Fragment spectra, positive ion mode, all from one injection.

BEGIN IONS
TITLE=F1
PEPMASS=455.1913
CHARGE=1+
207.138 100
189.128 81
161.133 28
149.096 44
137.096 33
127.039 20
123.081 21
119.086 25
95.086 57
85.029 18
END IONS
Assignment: Ion formula C22H31O10+; adduct and structure open. Confidence 0.98. CE 27.5.
Peaks: 85.029: C4H5O2+; 95.086: C7H11+; 119.086: C9H11+; 123.081: C8H11O+; 127.039: C6H7O3+; 137.096: C9H13O+; 149.096: C10H13O+; 161.133: C12H17+; 189.128: C13H17O+; 207.138: C13H19O2+

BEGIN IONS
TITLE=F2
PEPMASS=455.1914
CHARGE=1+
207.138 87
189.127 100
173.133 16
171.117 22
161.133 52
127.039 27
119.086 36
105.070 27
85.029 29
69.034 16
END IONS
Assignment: Ion formula C22H31O10+; adduct and structure open. Confidence 1.00. CE 27.5.
Peaks: 69.034: C4H5O+; 85.029: C4H5O2+; 105.070: C8H9+; 119.086: C9H11+; 127.039: C6H7O3+; 161.133: C12H17+; 171.117: C13H15+; 173.133: C13H17+; 189.127: C13H17O+; 207.138: C13H19O2+

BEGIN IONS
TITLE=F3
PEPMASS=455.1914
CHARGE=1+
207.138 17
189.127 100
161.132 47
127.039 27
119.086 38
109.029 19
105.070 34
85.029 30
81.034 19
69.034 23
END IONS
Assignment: Ion formula C22H31O10+; adduct and structure open. Confidence 1.00. CE 27.5.
Peaks: 69.034: C4H5O+; 81.034: C5H5O+; 85.029: C4H5O2+; 105.070: C8H9+; 109.029: C6H5O2+; 119.086: C9H11+; 127.039: C6H7O3+; 161.132: C12H17+; 189.127: C13H17O+; 207.138: C13H19O2+

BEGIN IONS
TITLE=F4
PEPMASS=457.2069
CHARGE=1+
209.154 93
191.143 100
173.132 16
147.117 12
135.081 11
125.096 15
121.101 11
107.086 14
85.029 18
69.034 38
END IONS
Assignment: Ion formula C22H33O10+; adduct and structure open. Confidence 0.99. CE 27.5.
Peaks: 69.034: C4H5O+; 85.029: C4H5O2+; 107.086: C8H11+; 121.101: C9H13+; 125.096: C8H13O+; 135.081: C9H11O+; 147.117: C11H15+; 173.132: C13H17+; 191.143: C13H19O+; 209.154: C13H21O2+

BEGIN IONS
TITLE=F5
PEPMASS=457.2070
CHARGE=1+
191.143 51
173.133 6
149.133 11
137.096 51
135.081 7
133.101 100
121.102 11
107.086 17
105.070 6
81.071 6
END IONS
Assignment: Ion formula C22H33O10+; adduct and structure open. Confidence 0.98. CE 27.5.
Peaks: 81.071: C6H9+; 105.070: C8H9+; 107.086: C8H11+; 121.102: C9H13+; 133.101: C10H13+; 135.081: C9H11O+; 137.096: C9H13O+; 149.133: C11H17+; 173.133: C13H17+; 191.143: C13H19O+

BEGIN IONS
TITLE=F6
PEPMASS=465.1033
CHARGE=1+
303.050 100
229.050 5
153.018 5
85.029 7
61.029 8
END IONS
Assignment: Putatively Hyperoside (C21H20O12, [M+H]+): O=c1c(OC2OC(CO)C(O)C(O)C2O)c(-c2ccc(O)c(O)c2)oc2cc(O)cc(O)c12 Could also be Isoquercitroside (O=c1c(OC2OC(C(O)CO)C(O)C2O)c(-c2ccc(O)c(O)c2)oc2cc(O)cc(O)c12). CE 27.5.
Peaks: 61.029: C2H5O2+; 85.029: C4H5O2+; 153.018: C7H5O4+; 229.050: C13H9O4+; 303.050: C15H11O7+ (C6H10O5 lost)

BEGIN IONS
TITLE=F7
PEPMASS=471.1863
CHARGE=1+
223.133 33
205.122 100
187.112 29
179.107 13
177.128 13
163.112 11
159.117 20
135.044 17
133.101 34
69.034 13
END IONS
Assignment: Ion formula C22H31O11+; adduct and structure open. Confidence 0.99. CE 27.5.
Peaks: 69.034: C4H5O+; 133.101: C10H13+; 135.044: C8H7O2+; 159.117: C12H15+; 163.112: C11H15O+; 177.128: C12H17O+; 179.107: C11H15O2+; 187.112: C13H15O+; 205.122: C13H17O2+; 223.133: C13H19O3+

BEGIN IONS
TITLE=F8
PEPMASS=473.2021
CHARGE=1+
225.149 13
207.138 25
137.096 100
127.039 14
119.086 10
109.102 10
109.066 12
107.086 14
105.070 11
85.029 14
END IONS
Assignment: Likely formula C22H32O11 ([M+H]+, ion C22H33O11+). Confidence 0.97. CE 27.5.
Peaks: 85.029: C4H5O2+; 105.070: C8H9+; 107.086: C8H11+; 109.066: C7H9O+; 109.102: C8H13+; 119.086: C9H11+; 127.039: C6H7O3+; 137.096: C9H13O+; 207.138: C13H19O2+; 225.149: C13H21O3+

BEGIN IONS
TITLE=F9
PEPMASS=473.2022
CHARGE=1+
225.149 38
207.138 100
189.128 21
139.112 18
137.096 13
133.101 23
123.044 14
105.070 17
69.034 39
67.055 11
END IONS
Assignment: Likely formula C22H32O11 ([M+H]+, ion C22H33O11+). Confidence 0.93. CE 27.5.
Peaks: 67.055: C5H7+; 69.034: C4H5O+; 105.070: C8H9+; 123.044: C7H7O2+; 133.101: C10H13+; 137.096: C9H13O+; 139.112: C9H15O+; 189.128: C13H17O+; 207.138: C13H19O2+; 225.149: C13H21O3+

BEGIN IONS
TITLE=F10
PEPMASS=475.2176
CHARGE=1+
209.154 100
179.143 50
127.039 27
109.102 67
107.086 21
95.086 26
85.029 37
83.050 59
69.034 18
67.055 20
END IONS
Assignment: Likely formula C22H34O11 ([M+H]+, ion C22H35O11+). Confidence 0.90. CE 27.5.
Peaks: 67.055: C5H7+; 69.034: C4H5O+; 83.050: C5H7O+; 85.029: C4H5O2+; 95.086: C7H11+; 107.086: C8H11+; 109.102: C8H13+; 127.039: C6H7O3+; 179.143: C12H19O+; 209.154: C13H21O2+

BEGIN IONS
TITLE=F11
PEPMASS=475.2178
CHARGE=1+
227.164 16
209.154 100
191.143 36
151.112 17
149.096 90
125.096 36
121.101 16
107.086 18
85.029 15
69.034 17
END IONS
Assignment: Ion formula C22H35O11+; adduct and structure open. Confidence 1.00. CE 27.5.
Peaks: 69.034: C4H5O+; 85.029: C4H5O2+; 107.086: C8H11+; 121.101: C9H13+; 125.096: C8H13O+; 149.096: C10H13O+; 151.112: C10H15O+; 191.143: C13H19O+; 209.154: C13H21O2+; 227.164: C13H23O3+

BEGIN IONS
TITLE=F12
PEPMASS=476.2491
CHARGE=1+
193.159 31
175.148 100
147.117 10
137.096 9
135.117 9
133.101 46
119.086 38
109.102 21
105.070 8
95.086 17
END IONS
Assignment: Likely formula C22H34O10 ([M+NH4]+, ion C22H38NO10+). Confidence 0.94. CE 27.5.
Structure candidates for C22H34O10 [M+NH4]+, most likely first: CC1=CC(=O)CC(C)(C)C1CCC(C)OC1OC(COC(=O)CC(=O)O)C(O)C(O)C1O (26%); none of these (74%)
Peaks: 95.086: C7H11+; 105.070: C8H9+; 109.102: C8H13+; 119.086: C9H11+; 133.101: C10H13+; 135.117: C10H15+; 137.096: C9H13O+; 147.117: C11H15+; 175.148: C13H19+; 193.159: C13H21O+

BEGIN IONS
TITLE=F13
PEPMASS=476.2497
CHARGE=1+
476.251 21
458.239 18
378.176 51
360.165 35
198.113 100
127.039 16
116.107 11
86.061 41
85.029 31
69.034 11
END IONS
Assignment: Ion formula probably C22H38NO10+. Confidence 0.80. CE 27.5.
Peaks: 69.034: C4H5O+; 85.029: C4H5O2+; 86.061: C4H8NO+; 116.107: C6H14NO+; 127.039: C6H7O3+; 198.113: C10H16NO3+; 360.165: C16H26NO8+ (C6H12O2 lost); 378.176: C16H28NO9+ (C6H10O lost); 458.239: C22H36NO9+ (H2O lost); 476.251: C22H38NO10+ (precursor)

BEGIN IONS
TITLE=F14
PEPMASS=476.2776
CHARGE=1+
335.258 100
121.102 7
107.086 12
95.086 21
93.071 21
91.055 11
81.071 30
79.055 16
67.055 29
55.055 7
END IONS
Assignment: Lipid: LPE 18:3 (C23H42NO7P, [M+H]+). CE 27.5.
Peaks: 55.055: C4H7+; 67.055: C5H7+; 79.055: C6H7+; 81.071: C6H9+; 91.055: C7H7+; 93.071: C7H9+; 95.086: C7H11+; 107.086: C8H11+; 121.102: C9H13+; 335.258: C21H35O3+ (C2H8NO4P lost)

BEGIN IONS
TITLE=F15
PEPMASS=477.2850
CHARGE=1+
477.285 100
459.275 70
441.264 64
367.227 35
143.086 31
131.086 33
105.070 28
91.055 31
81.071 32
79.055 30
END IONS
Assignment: Ion formula C27H41O7+; adduct and structure open. Confidence 1.00. CE 27.5.
Peaks: 79.055: C6H7+; 81.071: C6H9+; 91.055: C7H7+; 105.070: C8H9+; 131.086: C10H11+; 143.086: C11H11+; 367.227: C24H31O3+ (C3H10O4 lost); 441.264: C27H37O5+ (2 H2O lost); 459.275: C27H39O6+ (H2O lost); 477.285: C27H41O7+ (precursor)

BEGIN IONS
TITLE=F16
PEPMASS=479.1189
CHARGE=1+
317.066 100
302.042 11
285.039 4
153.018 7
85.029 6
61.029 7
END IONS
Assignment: [M+H]+ of Isorhamnetin-3-O-glucoside (C22H22O12); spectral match. c1(O)cc(O)cc2oc(-c3ccc(O)c(OC)c3)c(OC3OC(CO)C(O)C(O)C3O)c(=O)c12 Stereochemistry is not determined. CE 27.5.
Peaks: 85.029: C4H5O2+; 153.018: C7H5O4+; 285.039: C15H9O6+ (C7H14O6 lost); 302.042: C15H10O7+•; 317.066: C16H13O7+ (C6H10O5 lost)

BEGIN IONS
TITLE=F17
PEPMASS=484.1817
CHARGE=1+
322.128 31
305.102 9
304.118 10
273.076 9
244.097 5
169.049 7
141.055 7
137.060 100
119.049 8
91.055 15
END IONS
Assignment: Ion formula C22H30NO11+; adduct and structure open. Confidence 0.97. CE 27.5.
Peaks: 91.055: C7H7+; 119.049: C8H7O+; 137.060: C8H9O2+; 141.055: C7H9O3+; 169.049: C8H9O4+; 244.097: C14H14NO3+; 273.076: C15H13O5+; 304.118: C16H18NO5+ (C6H12O6 lost); 305.102: C16H17O6+ (C6H13NO5 lost); 322.128: C16H20NO6+ (C6H10O5 lost)

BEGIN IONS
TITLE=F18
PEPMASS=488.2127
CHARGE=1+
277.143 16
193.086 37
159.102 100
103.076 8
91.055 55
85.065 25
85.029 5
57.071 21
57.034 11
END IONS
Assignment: Likely formula C22H30O11 ([M+NH4]+, ion C22H34NO11+). Confidence 0.99. CE 27.5.
Peaks: 57.034: C3H5O+; 57.071: C4H9+; 85.029: C4H5O2+; 85.065: C5H9O+; 91.055: C7H7+; 103.076: C5H11O2+; 159.102: C8H15O3+; 193.086: C11H13O3+; 277.143: C16H21O4+

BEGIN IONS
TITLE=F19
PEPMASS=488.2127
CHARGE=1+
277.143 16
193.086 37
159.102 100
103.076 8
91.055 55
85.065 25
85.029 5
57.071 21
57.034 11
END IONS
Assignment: Likely formula C22H30O11 ([M+NH4]+, ion C22H34NO11+). Confidence 0.99. CE 27.5.
Peaks: 57.034: C3H5O+; 57.071: C4H9+; 85.029: C4H5O2+; 85.065: C5H9O+; 91.055: C7H7+; 103.076: C5H11O2+; 159.102: C8H15O3+; 193.086: C11H13O3+; 277.143: C16H21O4+

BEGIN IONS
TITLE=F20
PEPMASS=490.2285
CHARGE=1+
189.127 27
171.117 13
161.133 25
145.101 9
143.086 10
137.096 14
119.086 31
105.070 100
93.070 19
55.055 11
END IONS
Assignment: Likely formula C22H32O11 ([M+NH4]+, ion C22H36NO11+). Confidence 0.99. CE 27.5.
Peaks: 55.055: C4H7+; 93.070: C7H9+; 105.070: C8H9+; 119.086: C9H11+; 137.096: C9H13O+; 143.086: C11H11+; 145.101: C11H13+; 161.133: C12H17+; 171.117: C13H15+; 189.127: C13H17O+

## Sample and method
Species named by the depositors: Musa balbisiana
Mass spectrometer: Q Exactive
Title: Reference metabolome of Musa balbisiana, several tissues, redundant spectra removed
